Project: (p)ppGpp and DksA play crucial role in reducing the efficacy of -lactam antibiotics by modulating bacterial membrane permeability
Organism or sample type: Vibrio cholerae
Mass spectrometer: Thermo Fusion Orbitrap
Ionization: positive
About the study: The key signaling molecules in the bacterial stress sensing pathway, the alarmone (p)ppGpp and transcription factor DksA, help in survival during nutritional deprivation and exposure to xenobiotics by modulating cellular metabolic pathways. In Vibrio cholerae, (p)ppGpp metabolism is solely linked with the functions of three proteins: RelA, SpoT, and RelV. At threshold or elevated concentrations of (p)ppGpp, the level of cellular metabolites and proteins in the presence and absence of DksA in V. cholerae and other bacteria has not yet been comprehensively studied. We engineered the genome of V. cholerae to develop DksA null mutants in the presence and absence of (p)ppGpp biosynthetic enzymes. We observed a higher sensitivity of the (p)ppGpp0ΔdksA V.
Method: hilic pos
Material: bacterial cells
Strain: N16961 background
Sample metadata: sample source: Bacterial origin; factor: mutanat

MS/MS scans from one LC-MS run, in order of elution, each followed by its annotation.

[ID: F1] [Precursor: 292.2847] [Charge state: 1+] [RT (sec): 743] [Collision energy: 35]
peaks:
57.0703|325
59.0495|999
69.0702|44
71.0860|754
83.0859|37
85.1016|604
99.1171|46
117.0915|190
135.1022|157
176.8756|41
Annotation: Ion C16H38NO3+, likely [M+NH4]+ of C16H34O3; structure open. (p = 0.95).
Annotated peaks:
57.0703 C4H9+
59.0495 C3H7O+
69.0702 C5H9+
71.0860 C5H11+
85.1016 C6H13+
99.1171 C7H15+
117.0915 C6H13O2+
135.1022 C6H15O3+

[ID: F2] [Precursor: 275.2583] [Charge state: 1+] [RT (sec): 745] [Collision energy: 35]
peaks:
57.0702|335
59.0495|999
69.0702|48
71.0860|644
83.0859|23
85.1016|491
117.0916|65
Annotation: Ion C16H35O3+, likely [M+H]+ of C16H34O3; structure open. (p = 0.99).
Possible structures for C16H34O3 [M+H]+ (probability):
0.11 1-(1-decoxypropan-2-yloxy)propan-2-ol, CCCCCCCCCCOCC(C)OCC(C)O
0.08 CC(C)CCCC(C)CCOCC(C)OCC(C)O (in silico)
0.81 other
Annotated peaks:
57.0702 C4H9+
59.0495 C3H7O+
69.0702 C5H9+
71.0860 C5H11+
85.1016 C6H13+
117.0916 C6H13O2+

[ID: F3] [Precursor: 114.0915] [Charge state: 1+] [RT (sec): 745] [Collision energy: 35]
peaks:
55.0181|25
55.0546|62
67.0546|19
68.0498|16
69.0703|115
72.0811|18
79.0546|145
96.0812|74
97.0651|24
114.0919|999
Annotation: Ion formula C6H12NO+; adduct and structure open. (p = 1.00).
Annotated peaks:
55.0181 C3H3O+
55.0546 C4H7+
67.0546 C5H7+
68.0498 C4H6N+
69.0703 C5H9+
72.0811 C4H10N+
79.0546 C6H7+
96.0812 C6H10N+
97.0651 C6H9O+
114.0919 precursor

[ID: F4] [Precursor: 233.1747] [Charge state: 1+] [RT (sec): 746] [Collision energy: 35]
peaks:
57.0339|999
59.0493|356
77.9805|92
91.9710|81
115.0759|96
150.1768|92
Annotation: Ion formula C12H25O4+; adduct and structure open. (p = 0.98).
Possible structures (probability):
0.05 C=CCOCC(C)OCC(C)OCC(C)O as [M+H]+
0.05 Tetrapropylene glycol, CC(O)COC(C)COC(C)COC(C)CO as [M+H-H2O]+
0.90 other
Annotated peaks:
57.0339 C3H5O+
59.0493 C3H7O+
115.0759 C6H11O2+

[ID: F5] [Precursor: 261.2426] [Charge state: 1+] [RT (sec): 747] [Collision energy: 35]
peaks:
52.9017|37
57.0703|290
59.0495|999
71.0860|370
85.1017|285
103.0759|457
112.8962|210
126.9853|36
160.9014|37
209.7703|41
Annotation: Ion C15H33O3+, likely [M+H]+ of C15H32O3; structure open. Likely class: Organooxygen compounds. (p = 0.97).
Possible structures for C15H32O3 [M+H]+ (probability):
0.45 1-[2-(2-methoxyethoxy)ethoxy]decane, CCCCCCCCCCOCCOCCOC
0.55 other
Annotated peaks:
57.0703 C4H9+
59.0495 C3H7O+
71.0860 C5H11+
85.1017 C6H13+
103.0759 C5H11O2+

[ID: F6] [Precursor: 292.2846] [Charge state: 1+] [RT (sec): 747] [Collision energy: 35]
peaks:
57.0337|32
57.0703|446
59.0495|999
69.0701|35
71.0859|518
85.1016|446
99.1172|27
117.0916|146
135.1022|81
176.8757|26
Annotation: Ion C16H38NO3+, likely [M+NH4]+ of C16H34O3; structure open. (p = 0.95).
Annotated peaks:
57.0703 C4H9+
59.0495 C3H7O+
71.0859 C5H11+
85.1016 C6H13+
117.0916 C6H13O2+
135.1022 C6H15O3+

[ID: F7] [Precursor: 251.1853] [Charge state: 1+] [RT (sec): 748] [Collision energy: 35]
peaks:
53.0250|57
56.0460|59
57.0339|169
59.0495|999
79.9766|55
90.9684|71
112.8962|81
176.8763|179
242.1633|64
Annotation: Ion formula C12H27O5+; adduct and structure open. Another ion of the same compound would help confirm this. (p = 0.95).
Annotated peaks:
57.0339 C3H5O+
59.0495 C3H7O+

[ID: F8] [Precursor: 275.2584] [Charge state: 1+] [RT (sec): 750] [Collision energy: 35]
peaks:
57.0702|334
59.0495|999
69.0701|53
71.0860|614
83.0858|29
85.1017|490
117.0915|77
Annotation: Ion C16H35O3+, likely [M+H]+ of C16H34O3; structure open. (p = 0.99).
Possible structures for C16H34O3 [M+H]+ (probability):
0.11 1-(1-decoxypropan-2-yloxy)propan-2-ol, CCCCCCCCCCOCC(C)OCC(C)O
0.08 CC(C)CCCC(C)CCOCC(C)OCC(C)O (in silico)
0.81 other
Annotated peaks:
57.0702 C4H9+
59.0495 C3H7O+
69.0701 C5H9+
71.0860 C5H11+
85.1017 C6H13+
117.0915 C6H13O2+

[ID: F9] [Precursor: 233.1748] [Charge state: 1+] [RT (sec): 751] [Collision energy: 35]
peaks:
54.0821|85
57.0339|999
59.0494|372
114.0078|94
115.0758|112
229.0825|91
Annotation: Ion formula C12H25O4+; adduct and structure open. (p = 0.98).
Possible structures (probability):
0.05 C=CCOCC(C)OCC(C)OCC(C)O as [M+H]+
0.05 Tetrapropylene glycol, CC(O)COC(C)COC(C)COC(C)CO as [M+H-H2O]+
0.90 other
Annotated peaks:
57.0339 C3H5O+
59.0494 C3H7O+
115.0758 C6H11O2+

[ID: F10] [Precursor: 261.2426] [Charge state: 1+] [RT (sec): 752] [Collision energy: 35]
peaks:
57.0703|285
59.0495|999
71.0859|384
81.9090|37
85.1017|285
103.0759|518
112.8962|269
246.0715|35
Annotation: Ion C15H33O3+, likely [M+H]+ of C15H32O3; structure open. (p = 0.97).
Possible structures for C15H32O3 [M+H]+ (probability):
0.45 1-[2-(2-methoxyethoxy)ethoxy]decane, CCCCCCCCCCOCCOCCOC
0.55 other
Annotated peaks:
57.0703 C4H9+
59.0495 C3H7O+
71.0859 C5H11+
85.1017 C6H13+
103.0759 C5H11O2+

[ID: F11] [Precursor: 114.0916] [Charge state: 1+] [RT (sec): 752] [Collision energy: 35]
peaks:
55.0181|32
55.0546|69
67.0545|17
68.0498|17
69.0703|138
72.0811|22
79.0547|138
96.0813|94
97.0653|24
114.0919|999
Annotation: Ion formula C6H12NO+; adduct and structure open. (p = 1.00).
Annotated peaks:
55.0181 C3H3O+
55.0546 C4H7+
67.0545 C5H7+
68.0498 C4H6N+
69.0703 C5H9+
72.0811 C4H10N+
79.0547 C6H7+
96.0813 C6H10N+
97.0653 C6H9O+
114.0919 precursor

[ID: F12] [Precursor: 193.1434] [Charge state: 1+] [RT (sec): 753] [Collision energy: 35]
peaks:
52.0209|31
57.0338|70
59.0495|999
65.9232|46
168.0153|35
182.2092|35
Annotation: Ion formula C9H21O4+; adduct and structure open. (p = 0.94).
Possible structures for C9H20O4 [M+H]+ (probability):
0.26 2-[2-(2-hydroxypropoxy)propoxy]propan-1-ol, CC(O)COC(C)COC(C)CO
0.04 CC(CO)OCCCOCCCO (in silico)
0.70 other
Annotated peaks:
57.0338 C3H5O+
59.0495 C3H7O+

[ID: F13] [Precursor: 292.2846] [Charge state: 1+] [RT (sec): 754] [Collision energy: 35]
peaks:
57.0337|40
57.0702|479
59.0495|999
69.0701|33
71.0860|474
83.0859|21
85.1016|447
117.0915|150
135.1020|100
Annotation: Ion C16H38NO3+, likely [M+NH4]+ of C16H34O3; structure open. (p = 0.95).
Annotated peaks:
57.0337 C3H5O+
57.0702 C4H9+
59.0495 C3H7O+
71.0860 C5H11+
85.1016 C6H13+
117.0915 C6H13O2+
135.1020 C6H15O3+

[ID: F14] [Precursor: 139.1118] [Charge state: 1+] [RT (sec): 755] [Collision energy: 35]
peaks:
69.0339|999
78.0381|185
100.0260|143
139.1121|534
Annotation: Ion formula C9H15O+; adduct and structure open. (p = 1.00).
Possible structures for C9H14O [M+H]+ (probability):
0.37 Isophorone, CC1=CC(=O)CC(C)(C)C1
0.63 other
Annotated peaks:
69.0339 C4H5O+
139.1121 precursor

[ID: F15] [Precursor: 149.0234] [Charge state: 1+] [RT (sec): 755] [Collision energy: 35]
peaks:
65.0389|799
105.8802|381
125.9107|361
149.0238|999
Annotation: Ion formula C8H5O3+; adduct and structure open. Possibly formed in the source. (p = 0.95).
Annotated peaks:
65.0389 C5H5+
149.0238 precursor

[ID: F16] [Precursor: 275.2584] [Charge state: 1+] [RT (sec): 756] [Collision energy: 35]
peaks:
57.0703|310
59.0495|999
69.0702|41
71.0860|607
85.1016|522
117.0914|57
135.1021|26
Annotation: Ion C16H35O3+, likely [M+H]+ of C16H34O3; structure open. (p = 0.99).
Possible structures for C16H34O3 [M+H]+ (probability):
0.11 1-(1-decoxypropan-2-yloxy)propan-2-ol, CCCCCCCCCCOCC(C)OCC(C)O
0.08 CC(C)CCCC(C)CCOCC(C)OCC(C)O (in silico)
0.81 other
Annotated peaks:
57.0703 C4H9+
59.0495 C3H7O+
69.0702 C5H9+
71.0860 C5H11+
85.1016 C6H13+
117.0914 C6H13O2+

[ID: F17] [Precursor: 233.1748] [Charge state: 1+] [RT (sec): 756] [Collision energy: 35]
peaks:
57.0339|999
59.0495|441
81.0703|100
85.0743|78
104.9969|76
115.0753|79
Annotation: Ion formula C12H25O4+; adduct and structure open. (p = 0.98).
Possible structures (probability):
0.05 C=CCOCC(C)OCC(C)OCC(C)O as [M+H]+
0.05 Tetrapropylene glycol, CC(O)COC(C)COC(C)COC(C)CO as [M+H-H2O]+
0.90 other
Annotated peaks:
57.0339 C3H5O+
59.0495 C3H7O+
81.0703 C6H9+
115.0753 C6H11O2+

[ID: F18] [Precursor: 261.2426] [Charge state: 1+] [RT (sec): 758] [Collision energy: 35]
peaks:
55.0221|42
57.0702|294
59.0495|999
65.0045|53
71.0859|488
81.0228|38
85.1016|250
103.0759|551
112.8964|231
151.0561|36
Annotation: Ion C15H33O3+, likely [M+H]+ of C15H32O3; structure open. Likely class: Organooxygen compounds. (p = 0.97).
Possible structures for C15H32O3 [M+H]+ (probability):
0.45 1-[2-(2-methoxyethoxy)ethoxy]decane, CCCCCCCCCCOCCOCCOC
0.55 other
Annotated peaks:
57.0702 C4H9+
59.0495 C3H7O+
71.0859 C5H11+
85.1016 C6H13+
103.0759 C5H11O2+

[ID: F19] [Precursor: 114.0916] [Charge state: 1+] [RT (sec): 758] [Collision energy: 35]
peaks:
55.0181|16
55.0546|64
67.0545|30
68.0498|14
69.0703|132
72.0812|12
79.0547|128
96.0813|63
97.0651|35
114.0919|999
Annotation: Ion formula C6H12NO+; adduct and structure open. (p = 1.00).
Annotated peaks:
55.0181 C3H3O+
55.0546 C4H7+
67.0545 C5H7+
68.0498 C4H6N+
69.0703 C5H9+
72.0812 C4H10N+
79.0547 C6H7+
96.0813 C6H10N+
97.0651 C6H9O+
114.0919 precursor

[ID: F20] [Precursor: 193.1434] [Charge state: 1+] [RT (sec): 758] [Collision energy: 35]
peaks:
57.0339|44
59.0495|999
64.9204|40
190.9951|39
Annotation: Ion formula C9H21O4+; adduct and structure open. (p = 0.98).
Possible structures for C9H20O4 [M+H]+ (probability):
0.30 2-[2-(2-hydroxypropoxy)propoxy]propan-1-ol, CC(O)COC(C)COC(C)CO
0.10 3-[3-(3-hydroxypropoxy)propoxy]propan-1-ol, OCCCOCCCOCCCO
0.03 CC(CO)OCCCOCCCO (in silico)
0.57 other
Annotated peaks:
57.0339 C3H5O+
59.0495 C3H7O+

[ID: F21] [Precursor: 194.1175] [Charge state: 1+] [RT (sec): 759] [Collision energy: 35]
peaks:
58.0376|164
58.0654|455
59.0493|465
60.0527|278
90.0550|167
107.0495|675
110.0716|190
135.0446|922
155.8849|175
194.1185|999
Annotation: Ion formula C11H16NO2+; adduct and structure open. (p = 0.99).
Possible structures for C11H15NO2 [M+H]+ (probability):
0.13 pentyl pyridine-4-carboxylate, CCCCCOC(=O)c1ccncc1
0.05 Butyl 4-aminobenzoate, CCCCOC(=O)c1ccc(N)cc1
0.82 other
Annotated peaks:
58.0654 C3H8N+
59.0493 C3H7O+
90.0550 C3H8NO2+
107.0495 C7H7O+
135.0446 C8H7O2+
194.1185 precursor

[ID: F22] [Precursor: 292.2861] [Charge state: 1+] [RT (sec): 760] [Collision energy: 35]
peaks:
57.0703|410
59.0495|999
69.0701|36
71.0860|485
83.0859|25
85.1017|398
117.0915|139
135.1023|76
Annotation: Ion C16H38NO3+, likely [M+NH4]+ of C16H34O3; structure open. (p = 0.95).
Annotated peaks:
57.0703 C4H9+
59.0495 C3H7O+
71.0860 C5H11+
85.1017 C6H13+
117.0915 C6H13O2+
135.1023 C6H15O3+

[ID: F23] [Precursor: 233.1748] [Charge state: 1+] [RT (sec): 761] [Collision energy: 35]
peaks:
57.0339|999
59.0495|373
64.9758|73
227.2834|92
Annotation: Ion formula C12H25O4+; adduct and structure open. (p = 0.98).
Annotated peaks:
57.0339 C3H5O+
59.0495 C3H7O+

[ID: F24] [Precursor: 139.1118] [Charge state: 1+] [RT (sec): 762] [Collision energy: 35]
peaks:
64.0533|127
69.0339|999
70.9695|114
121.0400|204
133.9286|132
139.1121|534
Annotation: Ion formula C9H15O+; adduct and structure open. (p = 1.00).
Possible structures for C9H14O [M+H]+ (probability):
0.34 Isophorone, CC1=CC(=O)CC(C)(C)C1
0.66 other
Annotated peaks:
69.0339 C4H5O+
139.1121 precursor

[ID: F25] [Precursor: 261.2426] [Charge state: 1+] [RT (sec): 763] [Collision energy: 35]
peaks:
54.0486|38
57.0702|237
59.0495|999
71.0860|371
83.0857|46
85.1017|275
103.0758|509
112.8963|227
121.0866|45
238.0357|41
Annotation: Ion C15H33O3+, likely [M+H]+ of C15H32O3; structure open. Likely class: Organooxygen compounds. (p = 0.97).
Possible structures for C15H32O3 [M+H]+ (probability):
0.45 1-[2-(2-methoxyethoxy)ethoxy]decane, CCCCCCCCCCOCCOCCOC
0.55 other
Annotated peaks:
57.0702 C4H9+
59.0495 C3H7O+
71.0860 C5H11+
83.0857 C6H11+
85.1017 C6H13+
103.0758 C5H11O2+
121.0866 C5H13O3+

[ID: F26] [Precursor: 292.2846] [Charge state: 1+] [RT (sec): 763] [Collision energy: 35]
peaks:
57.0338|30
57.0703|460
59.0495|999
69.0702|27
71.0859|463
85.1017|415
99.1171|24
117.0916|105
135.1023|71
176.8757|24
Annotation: Ion C16H38NO3+, likely [M+NH4]+ of C16H34O3; structure open. (p = 0.95).
Annotated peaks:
57.0703 C4H9+
59.0495 C3H7O+
71.0859 C5H11+
85.1017 C6H13+
117.0916 C6H13O2+
135.1023 C6H15O3+

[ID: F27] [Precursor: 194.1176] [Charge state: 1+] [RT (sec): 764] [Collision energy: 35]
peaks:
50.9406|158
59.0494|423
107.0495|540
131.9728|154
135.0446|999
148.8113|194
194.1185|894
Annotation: Ion formula C11H16NO2+; adduct and structure open. (p = 0.98).
Annotated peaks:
59.0494 C3H7O+
107.0495 C7H7O+
135.0446 C8H7O2+
194.1185 precursor

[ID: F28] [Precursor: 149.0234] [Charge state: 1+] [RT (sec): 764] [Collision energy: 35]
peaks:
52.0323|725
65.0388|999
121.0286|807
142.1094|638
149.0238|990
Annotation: Ion formula C8H5O3+; adduct and structure open. (p = 1.00).
Annotated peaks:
65.0388 C5H5+
121.0286 C7H5O2+
149.0238 precursor

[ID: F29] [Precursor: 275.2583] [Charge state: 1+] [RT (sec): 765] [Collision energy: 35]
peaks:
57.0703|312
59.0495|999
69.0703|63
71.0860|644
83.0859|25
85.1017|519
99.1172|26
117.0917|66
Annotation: Ion C16H35O3+, likely [M+H]+ of C16H34O3; structure open. (p = 0.99).
Possible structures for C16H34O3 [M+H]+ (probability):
0.11 1-(1-decoxypropan-2-yloxy)propan-2-ol, CCCCCCCCCCOCC(C)OCC(C)O
0.08 CC(C)CCCC(C)CCOCC(C)OCC(C)O (in silico)
0.81 other
Annotated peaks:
57.0703 C4H9+
59.0495 C3H7O+
69.0703 C5H9+
71.0860 C5H11+
85.1017 C6H13+
117.0917 C6H13O2+

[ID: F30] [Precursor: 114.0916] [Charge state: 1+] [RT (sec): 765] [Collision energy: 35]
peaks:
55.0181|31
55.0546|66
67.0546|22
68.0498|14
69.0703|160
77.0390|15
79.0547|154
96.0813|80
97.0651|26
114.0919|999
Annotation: Ion formula C6H12NO+; adduct and structure open. (p = 1.00).
Annotated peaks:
55.0181 C3H3O+
55.0546 C4H7+
67.0546 C5H7+
68.0498 C4H6N+
69.0703 C5H9+
79.0547 C6H7+
96.0813 C6H10N+
97.0651 C6H9O+
114.0919 precursor
